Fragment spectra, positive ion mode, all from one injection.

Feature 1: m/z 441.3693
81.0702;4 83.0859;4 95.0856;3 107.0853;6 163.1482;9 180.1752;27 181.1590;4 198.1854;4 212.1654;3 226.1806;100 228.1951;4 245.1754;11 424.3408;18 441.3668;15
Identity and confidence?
Precursor ion composition C25H49N2O4+; no structure assigned. Observed at 10.3 min.
Annotated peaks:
- 441.3668 = C25H49N2O4+ precursor
- 245.1754 = C13H25O4+ (C12H24N2 lost)
- 226.1806 = C13H24NO2+
- 198.1854 = C12H24NO+
- 181.1590 = C12H21O+
- 180.1752 = C12H22N+
- 163.1482 = C12H19+
- 107.0853 = C8H11+
- 81.0702 = C6H9+

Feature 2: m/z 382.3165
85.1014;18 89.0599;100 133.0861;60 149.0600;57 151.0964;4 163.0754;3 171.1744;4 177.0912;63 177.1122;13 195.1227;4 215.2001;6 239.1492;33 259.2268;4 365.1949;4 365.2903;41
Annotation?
C19H44NO6+; most likely C19H40O6 as [M+NH4]+. No structure assigned. Likely class: Organooxygen compounds. Confidence 0.96. Observed at 10.0 min.
Annotated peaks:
- 365.2903 = C19H41O6+ (NH3 lost)
- 239.1492 = C10H23O6+ (C9H21N lost)
- 195.1227 = C8H19O5+ (C11H25NO lost)
- 177.1122 = C8H17O4+
- 171.1744 = C11H23O+
- 133.0861 = C6H13O3+
- 89.0599 = C4H9O2+
- 85.1014 = C6H13+
Ranked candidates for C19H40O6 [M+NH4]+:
- 3,6,9,12,15-Pentaoxatetracosan-1-ol, CCCCCCCCCOCCOCCOCCOCCOCCO: 0.30
- CC(C)CCCCCCOCCOCCOCCOCCOCCO: 0.05
- CCCCCC(C)CCOCCOCCOCCOCCOCCO: 0.03
- other: 0.62

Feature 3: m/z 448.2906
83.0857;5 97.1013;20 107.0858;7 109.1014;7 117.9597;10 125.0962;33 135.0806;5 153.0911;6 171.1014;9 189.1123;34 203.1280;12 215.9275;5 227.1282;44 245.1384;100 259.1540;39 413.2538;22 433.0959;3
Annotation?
C22H42NO8+; most likely C22H38O8 as [M+NH4]+. No structure assigned. Confidence 0.94. Observed at 10.0 min.
Annotated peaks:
- 413.2538 = C22H37O7+ (H2O + NH3 lost)
- 259.1540 = C13H23O5+ (C9H19NO3 lost)
- 245.1384 = C12H21O5+
- 227.1282 = C12H19O4+
- 203.1280 = C10H19O4+
- 189.1123 = C9H17O4+
- 171.1014 = C9H15O3+
- 153.0911 = C9H13O2+
- 135.0806 = C9H11O+
- 125.0962 = C8H13O+
- 109.1014 = C8H13+
- 107.0858 = C8H11+
- 97.1013 = C7H13+
- 83.0857 = C6H11+

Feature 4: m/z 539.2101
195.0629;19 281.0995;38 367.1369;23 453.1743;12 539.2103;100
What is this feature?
The ion is C24H36NaO12+. Confidence 1.00. Observed at 9.8 min.
Annotated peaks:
- 539.2103 = C24H36NaO12+ precursor
- 453.1743 = C20H30NaO10+ (C4H6O2 lost)
- 367.1369 = C16H24NaO8+ (C8H12O4 lost)
- 281.0995 = C12H18NaO6+
- 195.0629 = C8H12NaO4+

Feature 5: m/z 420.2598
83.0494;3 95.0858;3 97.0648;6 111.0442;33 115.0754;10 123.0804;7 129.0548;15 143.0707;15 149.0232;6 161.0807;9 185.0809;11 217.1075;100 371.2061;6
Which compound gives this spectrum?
C20H38NO8+; most likely C20H34O8 as [M+NH4]+. No structure assigned. Confidence 0.92. Observed at 10.1 min.
Annotated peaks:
- 371.2061 = C19H31O7+ (CH7NO lost)
- 217.1075 = C10H17O5+
- 185.0809 = C9H13O4+
- 161.0807 = C7H13O4+
- 149.0232 = C8H5O3+
- 143.0707 = C7H11O3+
- 129.0548 = C6H9O3+
- 123.0804 = C8H11O+
- 115.0754 = C6H11O2+
- 111.0442 = C6H7O2+
- 97.0648 = C6H9O+

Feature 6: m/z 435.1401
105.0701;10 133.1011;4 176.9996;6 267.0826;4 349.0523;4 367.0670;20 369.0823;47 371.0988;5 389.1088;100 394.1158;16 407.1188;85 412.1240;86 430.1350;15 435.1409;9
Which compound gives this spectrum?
Unassigned. Observed at 10.1 min.

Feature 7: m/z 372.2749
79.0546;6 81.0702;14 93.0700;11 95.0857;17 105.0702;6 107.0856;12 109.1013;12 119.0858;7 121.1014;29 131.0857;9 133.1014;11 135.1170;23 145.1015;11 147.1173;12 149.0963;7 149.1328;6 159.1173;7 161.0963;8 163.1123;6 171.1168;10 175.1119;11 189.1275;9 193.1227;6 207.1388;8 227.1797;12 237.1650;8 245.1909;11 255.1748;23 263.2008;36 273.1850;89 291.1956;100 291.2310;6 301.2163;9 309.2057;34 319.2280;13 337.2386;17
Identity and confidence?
C20H38NO5+; most likely C20H34O5 as [M+NH4]+. No structure assigned. Confidence 0.99. Observed at 10.2 min.
Annotated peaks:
- 337.2386 = C20H33O4+ (H2O + NH3 lost)
- 319.2280 = C20H31O3+ (2 H2O + NH3 lost)
- 309.2057 = C18H29O4+ (C2H9NO lost)
- 301.2163 = C20H29O2+ (H9NO3 lost)
- 291.1956 = C18H27O3+ (C2H11NO2 lost)
- 273.1850 = C18H25O2+ (C2H13NO3 lost)
- 263.2008 = C17H27O2+ (C3H11NO3 lost)
- 255.1748 = C18H23O+ (C2H15NO4 lost)
- 245.1909 = C17H25O+ (C3H13NO4 lost)
- 227.1797 = C17H23+ (C3H15NO5 lost)
- 193.1227 = C12H17O2+ (C8H21NO3 lost)
- 189.1275 = C13H17O+ (C7H21NO4 lost)
- 175.1119 = C12H15O+ (C8H23NO4 lost)
- 171.1168 = C13H15+
- 163.1123 = C11H15O+
- 161.0963 = C11H13O+
- 159.1173 = C12H15+
- 149.1328 = C11H17+
- 149.0963 = C10H13O+
- 147.1173 = C11H15+
- 145.1015 = C11H13+
- 135.1170 = C10H15+
- 133.1014 = C10H13+
- 131.0857 = C10H11+
- 121.1014 = C9H13+
- 119.0858 = C9H11+
- 109.1013 = C8H13+
- 107.0856 = C8H11+
- 105.0702 = C8H9+
- 95.0857 = C7H11+
- 93.0700 = C7H9+
- 81.0702 = C6H9+
- 79.0546 = C6H7+

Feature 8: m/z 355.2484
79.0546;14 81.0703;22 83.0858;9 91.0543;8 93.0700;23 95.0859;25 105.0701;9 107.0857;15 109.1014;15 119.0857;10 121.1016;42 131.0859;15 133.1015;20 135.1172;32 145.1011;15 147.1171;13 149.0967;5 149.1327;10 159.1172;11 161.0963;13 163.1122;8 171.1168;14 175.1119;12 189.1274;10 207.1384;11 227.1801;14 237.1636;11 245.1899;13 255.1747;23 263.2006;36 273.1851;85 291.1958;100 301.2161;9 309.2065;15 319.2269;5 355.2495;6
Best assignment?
C20H35O5+; most likely C20H34O5 as [M+H]+. No structure assigned. Confidence 0.97. Observed at 10.2 min.
Annotated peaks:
- 355.2495 = C20H35O5+ precursor
- 319.2269 = C20H31O3+ (2 H2O lost)
- 309.2065 = C18H29O4+ (C2H6O lost)
- 301.2161 = C20H29O2+ (3 H2O lost)
- 291.1958 = C18H27O3+ (C2H8O2 lost)
- 273.1851 = C18H25O2+ (C2H10O3 lost)
- 263.2006 = C17H27O2+ (C3H8O3 lost)
- 255.1747 = C18H23O+ (C2H12O4 lost)
- 245.1899 = C17H25O+ (C3H10O4 lost)
- 237.1636 = C18H21+ (C2H14O5 lost)
- 227.1801 = C17H23+ (C3H12O5 lost)
- 207.1384 = C13H19O2+ (C7H16O3 lost)
- 189.1274 = C13H17O+ (C7H18O4 lost)
- 175.1119 = C12H15O+ (C8H20O4 lost)
- 171.1168 = C13H15+ (C7H20O5 lost)
- 163.1122 = C11H15O+ (C9H20O4 lost)
- 161.0963 = C11H13O+ (C9H22O4 lost)
- 159.1172 = C12H15+ (C8H20O5 lost)
- 149.1327 = C11H17+
- 149.0967 = C10H13O+
- 147.1171 = C11H15+
- 145.1011 = C11H13+
- 135.1172 = C10H15+
- 133.1015 = C10H13+
- 131.0859 = C10H11+
- 121.1016 = C9H13+
- 119.0857 = C9H11+
- 109.1014 = C8H13+
- 107.0857 = C8H11+
- 105.0701 = C8H9+
- 95.0859 = C7H11+
- 93.0700 = C7H9+
- 91.0543 = C7H7+
- 83.0858 = C6H11+
- 81.0703 = C6H9+
- 79.0546 = C6H7+

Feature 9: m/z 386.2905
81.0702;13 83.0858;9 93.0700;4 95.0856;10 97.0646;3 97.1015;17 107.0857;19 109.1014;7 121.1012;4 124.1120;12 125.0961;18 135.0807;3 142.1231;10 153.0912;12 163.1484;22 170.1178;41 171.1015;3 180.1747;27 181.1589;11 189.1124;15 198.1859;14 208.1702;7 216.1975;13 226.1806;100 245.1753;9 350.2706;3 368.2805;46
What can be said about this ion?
C21H40NO5+; most likely C21H39NO5 as [M+H]+. No structure assigned. Confidence 0.88. Observed at 9.8 min.
Annotated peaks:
- 368.2805 = C21H38NO4+ (H2O lost)
- 245.1753 = C13H25O4+ (C8H15NO lost)
- 226.1806 = C13H24NO2+ (C8H16O3 lost)
- 208.1702 = C13H22NO+ (C8H18O4 lost)
- 198.1859 = C12H24NO+ (C9H16O4 lost)
- 189.1124 = C9H17O4+ (C12H23NO lost)
- 181.1589 = C12H21O+
- 180.1747 = C12H22N+
- 170.1178 = C9H16NO2+
- 163.1484 = C12H19+
- 153.0912 = C9H13O2+
- 142.1231 = C8H16NO+
- 125.0961 = C8H13O+
- 124.1120 = C8H14N+
- 109.1014 = C8H13+
- 107.0857 = C8H11+
- 97.1015 = C7H13+
- 95.0856 = C7H11+
- 93.0700 = C7H9+
- 83.0858 = C6H11+
- 81.0702 = C6H9+

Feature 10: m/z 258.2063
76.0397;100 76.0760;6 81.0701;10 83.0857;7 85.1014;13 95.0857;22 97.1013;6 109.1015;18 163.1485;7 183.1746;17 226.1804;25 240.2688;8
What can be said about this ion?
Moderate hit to N-Lauroylglycine, C(CCCCC)CCCCCC(=O)NCC(=O)O; C14H27NO3 as [M+H]+. The formula is firmer than the structure. Chain isomers are possible. (Carboxylic acids and derivatives). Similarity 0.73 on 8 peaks. Observed at 9.9 min.
Annotated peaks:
- 183.1746 = C12H23O+ (C2H5NO2 lost)
- 109.1015 = C8H13+ (C6H15NO3 lost)
- 95.0857 = C7H11+ (C7H17NO3 lost)
- 85.1014 = C6H13+ (C8H15NO3 lost)
- 83.0857 = C6H11+ (C8H17NO3 lost)
- 81.0701 = C6H9+ (C8H19NO3 lost)
- 76.0397 = C2H6NO2+ (C12H22O lost)

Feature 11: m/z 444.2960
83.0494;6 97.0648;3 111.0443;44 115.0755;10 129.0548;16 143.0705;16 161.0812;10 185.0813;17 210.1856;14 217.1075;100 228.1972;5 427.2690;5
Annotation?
The ion is C23H42NO7+. Confidence 0.97. Observed at 9.9 min.
Annotated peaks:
- 427.2690 = C23H39O7+ (NH3 lost)
- 228.1972 = C13H26NO2+
- 217.1075 = C10H17O5+
- 210.1856 = C13H24NO+
- 185.0813 = C9H13O4+
- 161.0812 = C7H13O4+
- 143.0705 = C7H11O3+
- 129.0548 = C6H9O3+
- 115.0755 = C6H11O2+
- 111.0443 = C6H7O2+
- 83.0494 = C5H7O+

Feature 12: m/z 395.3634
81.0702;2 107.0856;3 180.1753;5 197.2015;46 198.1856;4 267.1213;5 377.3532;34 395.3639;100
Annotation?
Ion formula probably C24H47N2O2+. Confidence 0.78. Observed at 10.0 min.
Annotated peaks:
- 395.3639 = C24H47N2O2+ precursor
- 377.3532 = C24H45N2O+ (H2O lost)
- 198.1856 = C12H24NO+ (C12H23NO lost)
- 197.2015 = C12H25N2+ (C12H22O2 lost)
- 180.1753 = C12H22N+
- 107.0856 = C8H11+
- 81.0702 = C6H9+

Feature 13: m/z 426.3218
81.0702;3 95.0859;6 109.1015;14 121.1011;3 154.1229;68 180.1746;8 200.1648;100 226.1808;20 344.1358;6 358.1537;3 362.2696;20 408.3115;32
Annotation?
C24H44NO5+; most likely C24H43NO5 as [M+H]+. No structure assigned. Confidence 0.89. Observed at 10.2 min.
Annotated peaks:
- 408.3115 = C24H42NO4+ (H2O lost)
- 362.2696 = C22H36NO3+ (C2H8O2 lost)
- 226.1808 = C13H24NO2+
- 200.1648 = C11H22NO2+
- 180.1746 = C12H22N+
- 154.1229 = C9H16NO+
- 109.1015 = C8H13+
- 95.0859 = C7H11+

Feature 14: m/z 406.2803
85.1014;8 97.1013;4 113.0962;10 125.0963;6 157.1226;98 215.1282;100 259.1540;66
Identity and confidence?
C20H40NO7+; most likely C20H36O7 as [M+NH4]+. No structure assigned. Likely class: Fatty Acyls. Confidence 0.99. Observed at 10.1 min.
Annotated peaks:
- 259.1540 = C13H23O5+ (C7H17NO2 lost)
- 215.1282 = C11H19O4+ (C9H21NO3 lost)
- 157.1226 = C9H17O2+
- 125.0963 = C8H13O+
- 113.0962 = C7H13O+
- 97.1013 = C7H13+
- 85.1014 = C6H13+

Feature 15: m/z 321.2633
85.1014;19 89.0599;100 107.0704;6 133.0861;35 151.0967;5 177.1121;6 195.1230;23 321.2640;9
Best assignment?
The ion is C17H37O5+. Likely class: Organooxygen compounds. Confidence 1.00. Observed at 10.0 min.
Annotated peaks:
- 321.2640 = C17H37O5+ precursor
- 195.1230 = C8H19O5+ (C9H18 lost)
- 151.0967 = C6H15O4+ (C11H22O lost)
- 107.0704 = C4H11O3+
- 85.1014 = C6H13+

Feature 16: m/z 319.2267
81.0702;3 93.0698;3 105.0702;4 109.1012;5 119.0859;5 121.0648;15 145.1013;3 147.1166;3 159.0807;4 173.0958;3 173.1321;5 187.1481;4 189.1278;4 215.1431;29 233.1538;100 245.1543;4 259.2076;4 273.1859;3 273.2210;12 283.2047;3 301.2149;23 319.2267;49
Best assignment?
The ion is C20H31O3+. Confidence 1.00. Observed at 9.8 min.
Annotated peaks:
- 319.2267 = C20H31O3+ precursor
- 273.2210 = C19H29O+ (CH2O2 lost)
- 233.1538 = C15H21O2+ (C5H10O lost)
- 215.1431 = C15H19O+ (C5H12O2 lost)
- 173.1321 = C13H17+ (C7H14O3 lost)
- 159.0807 = C11H11O+ (C9H20O2 lost)
- 121.0648 = C8H9O+ (C12H22O2 lost)
- 119.0859 = C9H11+
- 109.1012 = C8H13+
- 105.0702 = C8H9+

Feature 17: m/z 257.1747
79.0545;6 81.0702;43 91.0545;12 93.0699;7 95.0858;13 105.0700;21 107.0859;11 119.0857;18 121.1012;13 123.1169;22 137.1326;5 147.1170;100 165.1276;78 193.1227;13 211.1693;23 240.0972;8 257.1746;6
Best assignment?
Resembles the [M+H]+ spectrum of FA 12:2;O2 (m/z 229.1434); the precursor differs by +C2H4. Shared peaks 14, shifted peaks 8. Ion C14H25O4+, neutral C14H24O4. Reads as C2H4 more (chain two carbons longer, or two methyls). Treat the relationship as a lead only. Observed at 9.8 min.
Annotated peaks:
- 257.1746 = C14H25O4+ precursor
- 211.1693 = C13H23O2+ (CH2O2 lost)
- 193.1227 = C12H17O2+ (C2H8O2 lost)
- 165.1276 = C11H17O+ (C3H8O3 lost)
- 147.1170 = C11H15+ (C3H10O4 lost)
- 137.1326 = C10H17+ (C4H8O4 lost)
- 123.1169 = C9H15+ (C5H10O4 lost)
- 121.1012 = C9H13+ (C5H12O4 lost)
- 119.0857 = C9H11+ (C5H14O4 lost)
- 107.0859 = C8H11+ (C6H14O4 lost)
- 105.0700 = C8H9+ (C6H16O4 lost)
- 95.0858 = C7H11+ (C7H14O4 lost)
- 93.0699 = C7H9+ (C7H16O4 lost)
- 91.0545 = C7H7+ (C7H18O4 lost)
- 81.0702 = C6H9+ (C8H16O4 lost)
- 79.0545 = C6H7+ (C8H18O4 lost)

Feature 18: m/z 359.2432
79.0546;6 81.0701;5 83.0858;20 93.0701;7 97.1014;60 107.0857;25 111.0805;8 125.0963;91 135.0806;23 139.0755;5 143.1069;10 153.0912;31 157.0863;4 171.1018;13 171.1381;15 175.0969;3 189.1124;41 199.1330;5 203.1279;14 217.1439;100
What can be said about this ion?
C19H35O6+; most likely C19H34O6 as [M+H]+. No structure assigned. Likely class: Fatty Acyls. Confidence 0.97. Observed at 10.2 min.
Annotated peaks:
- 217.1439 = C11H21O4+ (C8H14O2 lost)
- 203.1279 = C10H19O4+ (C9H16O2 lost)
- 199.1330 = C11H19O3+ (C8H16O3 lost)
- 189.1124 = C9H17O4+ (C10H18O2 lost)
- 171.1381 = C10H19O2+ (C9H16O4 lost)
- 171.1018 = C9H15O3+ (C10H20O3 lost)
- 153.0912 = C9H13O2+
- 143.1069 = C8H15O2+
- 139.0755 = C8H11O2+
- 135.0806 = C9H11O+
- 125.0963 = C8H13O+
- 111.0805 = C7H11O+
- 107.0857 = C8H11+
- 97.1014 = C7H13+
- 93.0701 = C7H9+
- 83.0858 = C6H11+
- 81.0701 = C6H9+
- 79.0546 = C6H7+
Ranked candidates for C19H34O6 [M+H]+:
- CCOC(=O)CCCCCCCC(=O)OCCCCCCCC(=O)O (in silico): 0.15
- CCOC(=O)CCCCCCCOC(=O)CCCCCCCC(=O)O (in silico): 0.04
- other: 0.81

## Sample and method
Acquired on: Q-Exactive
This injection: run type: blank; method: Q-Exactive LC-MS/MS
Project: DOM Scripps Pier - 02162016
Keywords: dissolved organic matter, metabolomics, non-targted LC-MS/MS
